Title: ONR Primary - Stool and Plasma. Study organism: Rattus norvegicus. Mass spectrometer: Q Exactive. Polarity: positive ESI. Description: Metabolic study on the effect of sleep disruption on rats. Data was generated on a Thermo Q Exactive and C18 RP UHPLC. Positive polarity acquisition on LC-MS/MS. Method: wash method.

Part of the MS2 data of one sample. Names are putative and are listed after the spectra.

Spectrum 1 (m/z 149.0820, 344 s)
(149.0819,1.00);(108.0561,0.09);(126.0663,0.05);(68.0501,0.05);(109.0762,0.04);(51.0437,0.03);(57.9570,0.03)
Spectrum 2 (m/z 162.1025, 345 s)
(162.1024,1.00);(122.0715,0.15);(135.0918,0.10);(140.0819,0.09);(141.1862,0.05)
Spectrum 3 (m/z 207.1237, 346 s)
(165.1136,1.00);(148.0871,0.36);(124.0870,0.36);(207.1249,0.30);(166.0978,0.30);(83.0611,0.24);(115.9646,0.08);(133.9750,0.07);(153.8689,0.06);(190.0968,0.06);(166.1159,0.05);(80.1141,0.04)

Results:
1 (149.0820): Ion formula C7H9N4+; adduct and structure open. Estimated probability 1.00.
Fragment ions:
  149.0819 precursor
  109.0762 C6H9N2+ (CN2 lost)
  108.0561 C5H6N3+ (C2H3N lost)
  68.0501 C4H6N+ (C3H3N3 lost)
2 (162.1025): Likely formula C9H11N3 ([M+H]+, ion C9H12N3+). Estimated probability 0.92.
Fragment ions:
  162.1024 precursor
  135.0918 C8H11N2+ (HCN lost)
  122.0715 C6H8N3+ (C3H4 lost)
3 (207.1237): Likely formula C10H14N4O ([M+H]+, ion C10H15N4O+). Estimated probability 0.80.
Fragment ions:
  207.1249 precursor
  166.0978 C8H12N3O+ (C2H3N lost)
  165.1136 C8H13N4+ (C2H2O lost)
  148.0871 C8H10N3+ (C2H5NO lost)
  124.0870 C6H10N3+ (C4H5NO lost)
  83.0611 C4H7N2+ (C6H8N2O lost)
